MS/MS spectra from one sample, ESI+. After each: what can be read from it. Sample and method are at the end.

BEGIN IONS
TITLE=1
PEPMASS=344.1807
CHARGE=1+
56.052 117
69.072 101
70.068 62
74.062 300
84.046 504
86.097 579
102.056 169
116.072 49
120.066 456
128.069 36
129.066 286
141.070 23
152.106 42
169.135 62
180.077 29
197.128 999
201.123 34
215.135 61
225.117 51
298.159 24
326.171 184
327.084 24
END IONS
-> The ion is C15H26N3O6+. It comes off at 230 s.
Assigned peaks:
  86.097 C5H12N+
  102.056 C4H8NO2+
  120.066 C4H10NO3+
  129.066 C5H9N2O2+
  152.106 C9H14NO+
  197.128 C10H17N2O2+
  326.171 C15H24N3O5+ (loss of H2O)

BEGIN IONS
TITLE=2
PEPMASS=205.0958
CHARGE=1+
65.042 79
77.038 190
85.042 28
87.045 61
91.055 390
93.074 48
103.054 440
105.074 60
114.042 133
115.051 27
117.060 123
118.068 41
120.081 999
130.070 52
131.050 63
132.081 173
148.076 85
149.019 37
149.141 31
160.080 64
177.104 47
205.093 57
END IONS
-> Likely formula C11H12N2O2 ([M+H]+, ion C11H13N2O2+). Class: Carboxylic acids and derivatives. It comes off at 230 s.
Possible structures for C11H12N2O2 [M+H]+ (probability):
  O=C1CNC(=O)C(Cc2ccccc2)N1 (0.30)
  O=C1N=C(CO)NC1Cc1ccccc1 (in silico) (0.05)
  2-(aminomethyl)-4-benzyl-4H-1,3-oxazol-5-one, NCC1=NC(Cc2ccccc2)C(=O)O1 (0.04)
  none of these (0.61)
Assigned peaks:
  77.038 C6H5+
  87.045 C4H7O2+
  91.055 C7H7+
  103.054 C8H7+
  120.081 C8H10N+ (loss of C3H3NO2)
  131.050 C9H7O+ (loss of C2H6N2O)
  132.081 C9H10N+ (loss of C2H3NO2)
  148.076 C9H10NO+ (loss of C2H3NO)

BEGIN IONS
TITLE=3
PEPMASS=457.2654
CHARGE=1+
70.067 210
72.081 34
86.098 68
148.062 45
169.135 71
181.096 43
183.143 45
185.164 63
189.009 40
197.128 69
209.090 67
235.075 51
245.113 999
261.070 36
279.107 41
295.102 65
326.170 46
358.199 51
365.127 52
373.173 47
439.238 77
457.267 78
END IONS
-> Likely formula C21H36N4O7 ([M+H]+, ion C21H37N4O7+). It comes off at 233 s.
Assigned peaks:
  86.098 C5H12N+
  148.062 C5H10NO4+
  181.096 C9H13N2O2+
  185.164 C10H21N2O+
  197.128 C10H17N2O2+
  235.075 C16H11O2+
  245.113 C10H17N2O5+
  326.170 C15H24N3O5+
  358.199 C16H28N3O6+ (loss of C5H9NO)
  373.173 C15H25N4O7+ (loss of C6H12)
  457.267 precursor

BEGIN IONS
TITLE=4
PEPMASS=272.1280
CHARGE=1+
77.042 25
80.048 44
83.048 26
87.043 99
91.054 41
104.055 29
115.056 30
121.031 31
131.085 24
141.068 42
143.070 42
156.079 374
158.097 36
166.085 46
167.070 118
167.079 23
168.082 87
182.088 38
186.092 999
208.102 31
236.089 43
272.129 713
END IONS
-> The ion is C16H18NO3+. It comes off at 230 s.
Assigned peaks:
  87.043 C4H7O2+
  91.054 C7H7+
  143.070 C7H11O3+
  167.070 C9H11O3+
  168.082 C12H10N+
  186.092 C12H12NO+ (loss of C4H6O2)
  272.129 precursor

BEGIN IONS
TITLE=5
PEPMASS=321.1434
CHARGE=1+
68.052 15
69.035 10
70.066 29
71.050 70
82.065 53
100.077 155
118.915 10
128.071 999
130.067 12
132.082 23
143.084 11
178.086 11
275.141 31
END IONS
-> The ion is C16H21N2O5+. It comes off at 223 s.
Assigned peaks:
  71.050 C4H7O+
  82.065 C5H8N+
  100.077 C5H10NO+
  128.071 C6H10NO2+

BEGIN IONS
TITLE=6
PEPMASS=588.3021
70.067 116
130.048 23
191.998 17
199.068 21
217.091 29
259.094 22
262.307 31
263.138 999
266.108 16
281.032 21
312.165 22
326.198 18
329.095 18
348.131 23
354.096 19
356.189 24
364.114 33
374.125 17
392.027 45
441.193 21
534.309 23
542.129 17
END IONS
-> Unassigned. It comes off at 233 s.

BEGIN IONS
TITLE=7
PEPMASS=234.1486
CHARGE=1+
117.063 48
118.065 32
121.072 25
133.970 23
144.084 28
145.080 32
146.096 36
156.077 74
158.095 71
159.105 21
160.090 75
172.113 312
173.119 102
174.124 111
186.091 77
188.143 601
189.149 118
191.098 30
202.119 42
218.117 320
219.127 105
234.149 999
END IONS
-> The ion is C14H20NO2+. It comes off at 234 s.
Assigned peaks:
  118.065 C8H8N+
  146.096 C10H12N+ (loss of C4H8O2)
  172.113 C12H14N+ (loss of C2H6O2)
  186.091 C12H12NO+ (loss of C2H8O)
  188.143 C13H18N+ (loss of CH2O2)
  218.117 C13H16NO2+ (loss of CH4)
  234.149 precursor

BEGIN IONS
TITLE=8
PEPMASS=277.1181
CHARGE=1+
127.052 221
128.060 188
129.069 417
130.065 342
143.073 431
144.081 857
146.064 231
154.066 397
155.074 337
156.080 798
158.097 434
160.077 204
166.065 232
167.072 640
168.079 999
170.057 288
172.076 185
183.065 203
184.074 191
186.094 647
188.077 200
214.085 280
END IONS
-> Likely formula C14H16N2O4 ([M+H]+, ion C14H17N2O4+). It comes off at 238 s.
Possible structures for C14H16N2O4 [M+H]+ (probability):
  O=C(O)C1Cc2c([nH]c3ccccc23)C(C(O)CO)N1 (0.07)
  O=C(O)C1Cc2c([nH]c3ccccc23)C(CO)(CO)N1 (0.05)
  none of these (0.88)
Assigned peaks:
  129.069 C10H9+
  130.065 C9H8N+
  143.073 C10H9N+•
  144.081 C10H10N+
  154.066 C11H8N+
  155.074 C11H9N+•
  156.080 C11H10N+
  158.097 C11H12N+
  160.077 C10H10NO+
  166.065 C12H8N+
  167.072 C9H11O3+
  168.079 C9H12O3+•
  170.057 C8H10O4+•
  172.076 C11H10NO+
  183.065 C9H11O4+ (loss of C5H6N2)
  184.074 C9H12O4+•
  214.085 C13H12NO2+ (loss of CH5NO2)

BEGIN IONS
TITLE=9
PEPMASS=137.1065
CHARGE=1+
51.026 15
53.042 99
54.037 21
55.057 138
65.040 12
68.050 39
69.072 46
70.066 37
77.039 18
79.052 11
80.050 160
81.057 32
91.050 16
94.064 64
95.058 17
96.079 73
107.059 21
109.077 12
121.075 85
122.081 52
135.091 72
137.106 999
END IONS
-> Putatively 2,3,5,6-Tetramethylpyrazine (C8H12N2, [M+H]+): Cc1nc(C)c(C)nc1C. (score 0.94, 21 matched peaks). It comes off at 223 s.
Assigned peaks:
  68.050 C4H6N+ (loss of C4H7N)
  70.066 C4H8N+ (loss of C4H5N)
  77.039 C6H5+ (loss of C2H8N2)
  80.050 C5H6N+ (loss of C3H7N)
  94.064 C6H8N+ (loss of C2H5N)
  109.077 C6H9N2+ (loss of C2H4)
  121.075 C7H9N2+ (loss of CH4)
  137.106 precursor

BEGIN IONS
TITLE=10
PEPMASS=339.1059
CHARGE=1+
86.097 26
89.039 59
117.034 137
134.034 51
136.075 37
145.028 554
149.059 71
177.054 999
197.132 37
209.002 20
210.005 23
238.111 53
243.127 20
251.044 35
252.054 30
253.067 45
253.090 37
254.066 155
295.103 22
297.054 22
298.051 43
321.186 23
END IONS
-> The ion is C16H19O8+. It comes off at 234 s.
Assigned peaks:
  89.039 C7H5+
  117.034 C8H5O+
  145.028 C9H5O2+
  149.059 C9H9O2+
  177.054 C10H9O3+

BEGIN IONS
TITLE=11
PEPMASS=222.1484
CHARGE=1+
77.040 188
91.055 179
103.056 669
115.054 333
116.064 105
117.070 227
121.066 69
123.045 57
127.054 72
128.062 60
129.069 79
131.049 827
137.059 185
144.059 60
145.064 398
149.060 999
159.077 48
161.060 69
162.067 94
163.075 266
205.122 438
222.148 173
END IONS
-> The ion is C13H20NO2+. Class: Tetrahydroisoquinolines. It comes off at 244 s.
Assigned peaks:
  91.055 C7H7+
  115.054 C9H7+
  117.070 C9H9+
  121.066 C8H9O+
  123.045 C7H7O2+ (loss of C6H13N)
  127.054 C10H7+ (loss of C3H13NO2)
  129.069 C10H9+ (loss of C3H11NO2)
  137.059 C8H9O2+ (loss of C5H11N)
  145.064 C10H9O+ (loss of C3H11NO)
  149.060 C9H9O2+ (loss of C4H11N)
  163.075 C10H11O2+ (loss of C3H9N)
  205.122 C13H17O2+ (loss of NH3)
  222.148 precursor

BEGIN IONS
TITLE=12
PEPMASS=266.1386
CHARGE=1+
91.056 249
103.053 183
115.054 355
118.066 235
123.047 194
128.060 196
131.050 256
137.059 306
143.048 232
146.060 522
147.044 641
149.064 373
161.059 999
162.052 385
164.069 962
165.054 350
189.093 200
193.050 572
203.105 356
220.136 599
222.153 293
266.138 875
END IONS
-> The ion is C14H20NO4+. It comes off at 228 s.
Assigned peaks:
  115.054 C9H7+
  118.066 C8H8N+
  131.050 C9H7O+
  137.059 C8H9O2+
  143.048 C10H7O+
  146.060 C9H8NO+
  147.044 C9H7O2+
  161.059 C10H9O2+
  165.054 C9H9O3+
  193.050 C10H9O4+ (loss of C4H11N)
  266.138 precursor

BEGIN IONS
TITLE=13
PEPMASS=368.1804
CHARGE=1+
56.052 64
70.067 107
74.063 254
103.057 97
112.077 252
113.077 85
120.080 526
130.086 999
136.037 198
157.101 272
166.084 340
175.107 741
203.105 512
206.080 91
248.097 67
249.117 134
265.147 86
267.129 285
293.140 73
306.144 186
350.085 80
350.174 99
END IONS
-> Likely formula C17H25N3O6 ([M+H]+, ion C17H26N3O6+). It comes off at 246 s.
Possible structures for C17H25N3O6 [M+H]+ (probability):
  Thr-Thr-Phe, CC(O)C(N)C(=O)NC(C(=O)NC(Cc1ccccc1)C(=O)O)C(C)O (0.52)
  none of these (0.48)
Assigned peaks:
  112.077 C6H10NO+
  120.080 C8H10N+
  130.086 C6H12NO2+
  157.101 C12H13+
  175.107 C7H15N2O3+
  293.140 C16H21O5+ (loss of CH5N3O)
  306.144 C15H20N3O4+ (loss of C2H6O2)

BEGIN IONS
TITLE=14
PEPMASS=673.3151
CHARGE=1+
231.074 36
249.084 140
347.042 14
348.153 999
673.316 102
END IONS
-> The ion is C30H46N6NaO10+. This ion alone may not settle the call. It comes off at 239 s.

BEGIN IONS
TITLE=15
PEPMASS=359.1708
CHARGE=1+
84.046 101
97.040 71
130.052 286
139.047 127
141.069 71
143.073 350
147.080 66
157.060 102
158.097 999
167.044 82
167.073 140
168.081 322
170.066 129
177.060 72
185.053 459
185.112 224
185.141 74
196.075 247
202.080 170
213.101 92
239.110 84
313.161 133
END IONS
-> Likely formula C18H22N4O4 ([M+H]+, ion C18H23N4O4+). It comes off at 232 s.
Possible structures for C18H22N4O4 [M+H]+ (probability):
  CC1NC(C(=O)NC(CCC(N)=O)C(=O)O)Cc2c1[nH]c1ccccc21 (in silico) (0.18)
  none of these (0.82)
Assigned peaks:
  97.040 C4H5N2O+
  130.052 C8H6N2+•
  141.069 C11H9+
  143.073 C10H9N+•
  147.080 C10H11O+
  157.060 C6H9N2O3+
  158.097 C11H12N+
  167.044 C7H7N2O3+
  167.073 C12H9N+•
  168.081 C12H10N+
  185.141 C8H17N4O+
  196.075 C13H10NO+

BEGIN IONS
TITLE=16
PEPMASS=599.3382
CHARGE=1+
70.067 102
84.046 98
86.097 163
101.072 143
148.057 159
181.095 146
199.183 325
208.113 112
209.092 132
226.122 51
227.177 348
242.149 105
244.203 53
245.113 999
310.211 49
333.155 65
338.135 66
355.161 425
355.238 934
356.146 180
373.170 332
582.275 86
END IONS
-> Likely formula C27H46N6O9 ([M+H]+, ion C27H47N6O9+). Class: Polypeptides. It comes off at 244 s.
Assigned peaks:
  86.097 C5H12N+
  101.072 C4H9N2O+
  208.113 C15H14N+
  209.092 C10H13N2O3+
  226.122 C15H16NO+
  227.177 C12H23N2O2+
  242.149 C11H20N3O3+
  244.203 C12H26N3O2+
  338.135 C15H20N3O6+
  355.161 C15H23N4O6+
  355.238 C22H31N2O2+
  356.146 C15H22N3O7+

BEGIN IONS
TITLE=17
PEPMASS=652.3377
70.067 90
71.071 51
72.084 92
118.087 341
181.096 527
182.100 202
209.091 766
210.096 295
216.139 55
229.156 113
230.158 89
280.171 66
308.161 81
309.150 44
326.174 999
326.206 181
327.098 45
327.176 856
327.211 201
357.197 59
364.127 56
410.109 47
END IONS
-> Not annotated. It comes off at 237 s.

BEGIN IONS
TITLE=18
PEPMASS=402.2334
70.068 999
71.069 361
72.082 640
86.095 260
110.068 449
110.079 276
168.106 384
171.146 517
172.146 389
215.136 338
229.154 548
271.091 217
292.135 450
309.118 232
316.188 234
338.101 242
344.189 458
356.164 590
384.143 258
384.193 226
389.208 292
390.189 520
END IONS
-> Unassigned. It comes off at 249 s.

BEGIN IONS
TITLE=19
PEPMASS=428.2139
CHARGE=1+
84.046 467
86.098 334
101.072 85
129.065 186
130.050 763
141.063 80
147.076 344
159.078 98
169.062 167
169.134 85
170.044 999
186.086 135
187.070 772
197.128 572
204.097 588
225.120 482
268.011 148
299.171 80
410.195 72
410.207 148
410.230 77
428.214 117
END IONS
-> Likely formula C18H29N5O7 ([M+H]+, ion C18H30N5O7+). Class: Polypeptides. It comes off at 230 s.
Assigned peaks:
  84.046 C4H6NO+
  101.072 C4H9N2O+
  129.065 C5H9N2O2+
  130.050 C5H8NO3+
  147.076 C5H11N2O3+
  169.062 C10H7N3+•
  169.134 C9H17N2O+
  170.044 C7H8NO4+
  186.086 C7H12N3O3+
  187.070 C5H9N5O3+•
  197.128 C10H17N2O2+
  204.097 C7H14N3O4+
  225.120 C6H17N4O5+
  299.171 C13H23N4O4+
  428.214 precursor

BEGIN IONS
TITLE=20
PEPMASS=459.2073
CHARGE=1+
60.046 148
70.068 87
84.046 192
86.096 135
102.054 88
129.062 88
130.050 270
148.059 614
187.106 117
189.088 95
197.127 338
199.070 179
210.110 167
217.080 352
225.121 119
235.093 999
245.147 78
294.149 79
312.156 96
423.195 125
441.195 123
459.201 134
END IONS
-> Likely formula C19H30N4O9 ([M+H]+, ion C19H31N4O9+). Class: Polypeptides. It comes off at 223 s.
Assigned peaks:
  86.096 C5H12N+
  102.054 C4H8NO2+
  130.050 C5H8NO3+
  187.106 C8H15N2O3+
  189.088 C7H13N2O4+
  197.127 C10H17N2O2+
  199.070 C8H11N2O4+
  235.093 C8H15N2O6+
  312.156 C14H22N3O5+
  441.195 C19H29N4O8+ (loss of H2O)

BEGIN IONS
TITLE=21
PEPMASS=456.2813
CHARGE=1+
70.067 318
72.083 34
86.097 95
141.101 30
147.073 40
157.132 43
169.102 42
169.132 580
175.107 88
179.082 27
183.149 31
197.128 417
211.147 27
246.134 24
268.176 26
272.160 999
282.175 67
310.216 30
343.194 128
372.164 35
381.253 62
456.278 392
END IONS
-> Likely formula C21H37N5O6 ([M+H]+, ion C21H38N5O6+). Class: Polypeptides. It comes off at 222 s.
Assigned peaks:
  86.097 C5H12N+
  169.102 C13H13+
  175.107 C7H15N2O3+
  197.128 C10H17N2O2+
  272.160 C12H22N3O4+
  282.175 C9H24N5O5+
  456.278 precursor

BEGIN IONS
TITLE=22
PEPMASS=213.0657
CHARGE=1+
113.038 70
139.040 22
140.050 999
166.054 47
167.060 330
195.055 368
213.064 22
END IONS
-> Likely formula C12H8N2O2 ([M+H]+, ion C12H9N2O2+). It comes off at 234 s.
Assigned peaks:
  113.038 C9H5+
  140.050 C10H6N+ (loss of C2H3NO2)
  167.060 C11H7N2+ (loss of CH2O2)
  195.055 C12H7N2O+ (loss of H2O)
  213.064 precursor

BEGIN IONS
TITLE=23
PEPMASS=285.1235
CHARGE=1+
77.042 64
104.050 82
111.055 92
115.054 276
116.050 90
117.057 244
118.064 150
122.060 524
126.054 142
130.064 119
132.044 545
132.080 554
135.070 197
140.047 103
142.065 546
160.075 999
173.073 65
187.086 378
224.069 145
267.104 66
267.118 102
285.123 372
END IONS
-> Likely formula C16H16N2O3 ([M+H]+, ion C16H17N2O3+). It comes off at 245 s.
Assigned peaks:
  104.050 C7H6N+
  111.055 C5H7N2O+
  115.054 C9H7+
  116.050 C8H6N+
  117.057 C8H7N+•
  118.064 C8H8N+
  122.060 C7H8NO+
  126.054 C6H8NO2+
  130.064 C9H8N+
  132.044 C8H6NO+
  132.080 C9H10N+
  140.047 C7H8O3+•
  142.065 C10H8N+
  160.075 C10H10NO+
  187.086 C11H11N2O+ (loss of C5H6O2)
  224.069 C14H10NO2+ (loss of C2H7NO)
  285.123 precursor

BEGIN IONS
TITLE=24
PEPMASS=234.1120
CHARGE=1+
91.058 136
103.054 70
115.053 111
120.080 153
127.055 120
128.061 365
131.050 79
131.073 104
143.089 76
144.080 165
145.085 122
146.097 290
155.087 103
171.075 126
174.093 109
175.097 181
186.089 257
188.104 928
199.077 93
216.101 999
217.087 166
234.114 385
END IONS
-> Likely formula C13H15NO3 ([M+H]+, ion C13H16NO3+). It comes off at 220 s.
Possible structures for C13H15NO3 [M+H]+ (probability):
  Cc1cc2c(c3c1NC(=O)CC3)OC(CO)C2 (0.06)
  phyllantidine, O=C1C=C2C=CC3CC2(O1)C1CCCCN1O3 (0.05)
  none of these (0.89)
Assigned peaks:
  103.054 C8H7+
  115.053 C9H7+
  120.080 C8H10N+
  127.055 C10H7+
  128.061 C10H8+•
  131.050 C9H7O+
  131.073 C9H9N+•
  144.080 C10H10N+ (loss of C3H6O3)
  145.085 C7H13O3+ (loss of C6H3N)
  146.097 C10H12N+ (loss of C3H4O3)
  155.087 C12H11+ (loss of CH5NO3)
  216.101 C13H14NO2+ (loss of H2O)
  217.087 C13H13O3+ (loss of NH3)
  234.114 precursor

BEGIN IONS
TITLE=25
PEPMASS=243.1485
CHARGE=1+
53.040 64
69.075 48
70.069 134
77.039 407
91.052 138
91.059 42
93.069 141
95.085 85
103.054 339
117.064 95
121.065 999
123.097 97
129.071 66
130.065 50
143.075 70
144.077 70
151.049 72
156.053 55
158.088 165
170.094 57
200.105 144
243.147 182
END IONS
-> Likely formula C15H18N2O ([M+H]+, ion C15H19N2O+). It comes off at 248 s.
Assigned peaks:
  77.039 C6H5+
  93.069 C7H9+
  95.085 C7H11+
  103.054 C8H7+
  121.065 C8H9O+
  130.065 C9H8N+
  243.147 precursor

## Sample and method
Source given for the study: vinegar
Instrument: Agilent 5977B,  TripleTOF5600
Material: commercial vinegar
Project: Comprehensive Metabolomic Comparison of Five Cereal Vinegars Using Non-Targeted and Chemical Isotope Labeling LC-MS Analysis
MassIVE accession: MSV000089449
